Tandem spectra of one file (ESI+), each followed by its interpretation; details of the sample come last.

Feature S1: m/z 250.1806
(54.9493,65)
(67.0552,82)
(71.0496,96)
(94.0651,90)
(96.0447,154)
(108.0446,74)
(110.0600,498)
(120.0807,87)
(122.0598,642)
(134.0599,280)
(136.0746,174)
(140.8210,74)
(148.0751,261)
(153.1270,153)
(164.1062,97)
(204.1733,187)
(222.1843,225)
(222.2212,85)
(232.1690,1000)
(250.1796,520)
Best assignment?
Ion C15H24NO2+, likely [M+H]+ of C15H23NO2; structure open. Confidence 0.94. Elutes at 3118 s.
Peaks:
- 250.1796 C15H24NO2+ precursor
- 232.1690 C15H22NO+
- 222.1843 C14H24NO+
- 204.1733 C14H22N+
- 164.1062 C10H14NO+
- 153.1270 C10H17O+
- 148.0751 C9H10NO+
- 136.0746 C8H10NO+
- 134.0599 C8H8NO+
- 122.0598 C7H8NO+
- 120.0807 C8H10N+
- 110.0600 C6H8NO+
- 108.0446 C6H6NO+
- 96.0447 C5H6NO+
- 94.0651 C6H8N+
- 71.0496 C4H7O+

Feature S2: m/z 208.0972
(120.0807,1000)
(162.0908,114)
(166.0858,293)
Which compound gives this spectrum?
Putatively N-acetylphenylalanine (C11H13NO3, [M+H]+): CC(=O)NC(Cc1ccccc1)C(=O)O. (Organic acids and derivatives > Carboxylic acids and derivatives). Elutes at 3118 s.
Peaks:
- 166.0858 C9H12NO2+
- 162.0908 C10H12NO+
- 120.0807 C8H10N+ phenylalanine immonium

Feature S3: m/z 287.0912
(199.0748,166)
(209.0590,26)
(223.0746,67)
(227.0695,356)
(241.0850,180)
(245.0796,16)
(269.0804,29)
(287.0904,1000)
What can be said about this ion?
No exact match. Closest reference: Oxyresveratrol, Oc1cc(O)cc(C=Cc2ccc(O)cc2O)c1 ([M+H]+ 245.0808), shifted by +42.0106 (+C2H2O). Ion C16H15O5+, neutral C16H14O5. Reads as an acetyl group added. Treat the relationship as a lead only. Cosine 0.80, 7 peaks. Elutes at 3117 s.
Peaks:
- 287.0904 C16H15O5+ precursor
- 269.0804 C16H13O4+
- 245.0796 C14H13O4+
- 241.0850 C15H13O3+
- 227.0695 C14H11O3+
- 223.0746 C15H11O2+
- 209.0590 C14H9O2+
- 199.0748 C13H11O2+

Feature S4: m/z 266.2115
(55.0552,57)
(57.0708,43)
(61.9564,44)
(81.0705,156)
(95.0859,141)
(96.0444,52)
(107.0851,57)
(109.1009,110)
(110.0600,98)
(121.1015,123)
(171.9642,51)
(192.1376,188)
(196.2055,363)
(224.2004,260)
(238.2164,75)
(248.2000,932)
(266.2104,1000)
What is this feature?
The ion is C16H28NO2+. Confidence 1.00. Elutes at 3118 s.
Peaks:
- 266.2104 C16H28NO2+ precursor
- 248.2000 C16H26NO+
- 238.2164 C15H28NO+
- 224.2004 C14H26NO+
- 196.2055 C13H26N+
- 192.1376 C12H18NO+
- 121.1015 C9H13+
- 110.0600 C6H8NO+
- 109.1009 C8H13+
- 107.0851 C8H11+
- 96.0444 C5H6NO+
- 95.0859 C7H11+
- 81.0705 C6H9+
- 57.0708 C4H9+

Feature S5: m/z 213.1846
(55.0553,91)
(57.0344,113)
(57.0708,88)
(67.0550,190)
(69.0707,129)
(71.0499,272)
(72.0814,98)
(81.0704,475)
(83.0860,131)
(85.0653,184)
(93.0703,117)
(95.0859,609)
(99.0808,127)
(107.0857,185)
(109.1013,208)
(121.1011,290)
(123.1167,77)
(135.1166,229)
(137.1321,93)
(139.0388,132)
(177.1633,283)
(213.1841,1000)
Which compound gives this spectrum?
The ion is C13H25O2+. Confidence 1.00. Elutes at 3118 s.
Peaks:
- 213.1841 C13H25O2+ precursor
- 177.1633 C13H21+
- 137.1321 C10H17+
- 135.1166 C10H15+
- 123.1167 C9H15+
- 109.1013 C8H13+
- 107.0857 C8H11+
- 99.0808 C6H11O+
- 95.0859 C7H11+
- 93.0703 C7H9+
- 85.0653 C5H9O+
- 83.0860 C6H11+
- 81.0704 C6H9+
- 71.0499 C4H7O+
- 69.0707 C5H9+
- 67.0550 C5H7+
- 57.0708 C4H9+

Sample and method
Source: Streptomyces coelicolor
Acquired on: Diones UltiMate 3000
Preparation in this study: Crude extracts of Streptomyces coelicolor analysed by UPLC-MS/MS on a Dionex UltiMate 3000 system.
Dataset: Streptomyces data August 2019
MassIVE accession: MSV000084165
